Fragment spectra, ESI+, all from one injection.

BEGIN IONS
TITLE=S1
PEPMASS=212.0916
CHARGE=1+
83.0216 234
84.9599 195
88.0756 99 C4H10NO+ (loss of C6H4O3)
88.9527 290
89.0597 232 C4H9O2+ (loss of C6H5NO2)
91.0542 999 C7H7+ (loss of C3H7NO4)
124.0756 445 C7H10NO+ (loss of C3H4O3)
147.9894 107
152.0706 314 C8H10NO2+ (loss of C2H4O2)
166.0862 857 C9H12NO2+ (loss of CH2O2)
181.1009 99
184.0975 240 C9H14NO3+ (loss of CO)
194.0815 218 C10H12NO3+ (loss of H2O)
212.0911 494 C10H14NO4+ precursor
END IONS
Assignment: Ion formula C10H14NO4+; adduct and structure open. (p = 0.99). Elutes at 179 s.

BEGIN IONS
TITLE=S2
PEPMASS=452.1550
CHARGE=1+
54.0695 27
76.9435 30
85.0283 36
123.0441 999 C7H7O2+
127.9038 34
149.0598 419 C9H9O2+
154.8510 41
155.0708 32
168.9949 37
259.0964 497 C15H15O4+ (loss of C6H11NO6)
END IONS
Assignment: Ion C21H26NO10+, likely [M+NH4]+ of C21H22O10; structure open. (p = 0.99). Elutes at 196 s.
Chance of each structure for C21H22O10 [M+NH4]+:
O=C(O)C1OC(Oc2ccc3c(c2)OC(c2cccc(O)c2)C(O)C3)C(O)C(O)C1O: 0.11
something else: 0.89

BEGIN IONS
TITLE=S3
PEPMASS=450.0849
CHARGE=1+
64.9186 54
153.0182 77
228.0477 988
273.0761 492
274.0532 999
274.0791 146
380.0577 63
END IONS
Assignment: Not annotated. Elutes at 194 s.

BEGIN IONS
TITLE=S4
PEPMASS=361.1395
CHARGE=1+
72.0813 73 C4H10N+
86.0965 126 C5H12N+
178.0876 83
200.0945 99
201.1233 205
227.1187 74 C14H15N2O+ (loss of C4H6O5)
255.1123 392 C15H15N2O2+ (loss of C3H6O4)
256.1151 74
273.1233 999 C15H17N2O3+ (loss of C3H4O3)
283.1068 412 C16H15N2O3+ (loss of C2H6O3)
301.1176 539 C16H17N2O4+ (loss of C2H4O2)
333.1433 104 C17H21N2O5+ (loss of CO)
343.1298 194 C18H19N2O5+ (loss of H2O)
361.1396 503 C18H21N2O6+ precursor
END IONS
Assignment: Ion C18H21N2O6+, likely [M+H]+ of C18H20N2O6; structure open. (p = 0.94). Elutes at 172 s.
Chance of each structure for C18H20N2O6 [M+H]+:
CC1=C(CCC(=O)O)C(=Cc2[nH]c(C=O)c(C)c2CCC(=O)O)NC1=O (in silico): 0.09
Cc1c(-c2[nH]c(C=O)c(CCC(=O)O)c2C)[nH]c(C=O)c1CCC(=O)O (in silico): 0.03
Cc1c(C=O)[nH]c(-c2[nH]c(C=O)c(C)c2CCC(=O)O)c1CCC(=O)O (in silico): 0.03
something else: 0.85

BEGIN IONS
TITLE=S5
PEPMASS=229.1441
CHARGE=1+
71.0495 118 C4H7O+ (loss of C8H14O3)
84.9601 90
93.0702 76 C7H9+ (loss of C5H12O4)
95.0494 536 C6H7O+ (loss of C6H14O3)
99.0441 999 C5H7O2+ (loss of C7H14O2)
109.0649 355 C7H9O+ (loss of C5H12O3)
133.1016 106 C10H13+ (loss of C2H8O4)
135.0807 336 C9H11O+ (loss of C3H10O3)
143.0975 87
151.1119 68 C10H15O+ (loss of C2H6O3)
153.0915 244 C9H13O2+ (loss of C3H8O2)
169.1224 261 C10H17O2+ (loss of C2H4O2)
175.1129 72
207.0192 63
END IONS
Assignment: Ion C12H21O4+, likely [M+H]+ of C12H20O4; structure open. (p = 0.93). Elutes at 132 s.

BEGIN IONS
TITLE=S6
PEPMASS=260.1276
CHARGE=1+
70.8839 63
105.0695 61 C8H9+ (loss of C7H9NO3)
107.0492 781 C7H7O+ (loss of C8H11NO2)
123.0439 999 C7H7O2+ (loss of C8H11NO)
133.0647 599 C9H9O+ (loss of C6H9NO2)
172.9420 209
173.9608 61
190.9530 130
195.9587 310
213.9689 104
236.9203 80
236.9483 62
237.9081 366
243.1015 607 C15H15O3+ (loss of NH3)
END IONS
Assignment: Ion formula C15H18NO3+; adduct and structure open. (p = 1.00). Elutes at 207 s.

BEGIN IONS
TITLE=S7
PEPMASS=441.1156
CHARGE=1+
181.0110 182 C6H6NaO5+
199.0214 999 C6H8NaO6+
265.0834 325 C15H14NaO3+ (loss of C6H8O6)
266.0869 22
441.1158 407 C21H22NaO9+ precursor
END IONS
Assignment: Ion C21H22NaO9+, likely [M+Na]+ of C21H22O9; structure open. (p = 0.99). Elutes at 198 s.
Chance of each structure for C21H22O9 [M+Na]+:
Equol 4'-O-glucuronide, O=C(O)C1OC(Oc2ccc(C3COc4cc(O)ccc4C3)cc2)C(O)C(O)C1O: 0.12
Equol 7-O-glucuronide, O=C(O)C1OC(Oc2ccc3c(c2)OCC(c2ccc(O)cc2)C3)C(O)C(O)C1O: 0.10
something else: 0.78

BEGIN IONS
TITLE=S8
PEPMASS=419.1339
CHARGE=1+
85.0286 107 C4H5O2+
107.0492 955 C7H7O+
123.0442 440 C7H7O2+
133.0649 433 C9H9O+
135.0442 89 C8H7O2+
147.0442 657 C9H7O2+
165.0548 149 C9H9O3+
188.0469 191 C11H8O3+•
201.0541 127 C12H9O3+
243.1019 123 C15H15O3+ (loss of C6H8O6)
255.1014 115 C16H15O3+ (loss of C5H8O6)
267.1008 146 C17H15O3+ (loss of C4H8O6)
308.1038 999 C19H16O4+•
309.1080 133
END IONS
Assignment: Ion C21H23O9+, likely [M+H]+ of C21H22O9; structure open. (p = 0.88). Elutes at 198 s.
Chance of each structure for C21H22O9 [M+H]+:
Equol 7-O-glucuronide, O=C(O)C1OC(Oc2ccc3c(c2)OCC(c2ccc(O)cc2)C3)C(O)C(O)C1O: 0.48
Equol 4'-O-glucuronide, O=C(O)C1OC(Oc2ccc(C3COc4cc(O)ccc4C3)cc2)C(O)C(O)C1O: 0.11
something else: 0.41

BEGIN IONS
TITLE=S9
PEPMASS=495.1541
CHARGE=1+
76.0218 412 C2H6NS+
84.0447 36
116.0168 41 C4H6NOS+
128.0935 28
129.0587 28
130.0501 52 C5H8NO3+
144.0119 122 C5H6NO2S+
160.0762 99 C10H10NO+
162.0220 595 C5H8NO3S+
179.0486 999
188.0708 879 C11H10NO2+
233.0582 219
308.0905 605
309.0941 38
END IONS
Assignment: Ion C21H27N4O8S+, likely [M+H]+ of C21H26N4O8S; structure open. Likely class: Carboxylic acids and derivatives. (p = 0.95). Elutes at 178 s.

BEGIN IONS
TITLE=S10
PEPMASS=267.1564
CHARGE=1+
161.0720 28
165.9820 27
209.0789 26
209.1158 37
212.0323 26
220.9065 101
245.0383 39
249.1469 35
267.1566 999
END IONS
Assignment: No confident match or formula. Elutes at 155 s.

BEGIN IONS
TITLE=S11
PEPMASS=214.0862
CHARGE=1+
83.0219 24
84.9597 211
88.0758 104
135.1170 86
149.9408 39
158.9278 78
168.0809 999 C12H10N+ (loss of CH2O2)
169.0844 35
176.9387 193
186.0914 473 C12H12NO+ (loss of CO)
194.9494 36
196.0762 115 C13H10NO+ (loss of H2O)
204.9332 100
214.0868 461 C13H12NO2+ precursor
END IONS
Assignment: Ion C13H12NO2+, likely [M+H]+ of C13H11NO2; structure open. (p = 0.96). Elutes at 162 s.

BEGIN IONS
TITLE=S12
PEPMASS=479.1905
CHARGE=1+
66.9224 45
68.9608 44
76.0017 46
107.0491 999 C7H7O+
121.0650 57 C8H9O+
133.0646 277 C9H9O+
147.0804 79 C10H11O+
159.0807 245 C11H11O+
267.1375 655 C18H19O2+
290.7402 47
342.0948 54
END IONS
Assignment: Ion C24H31O10+, likely [M+H]+ of C24H30O10; structure open. (p = 0.92). Elutes at 190 s.
Chance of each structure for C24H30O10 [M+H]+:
Enterodiol glucuronide, O=C(O)C1OC(Oc2cccc(CC(CO)C(CO)Cc3cccc(O)c3)c2)C(O)C(O)C1O: 0.11
something else: 0.89
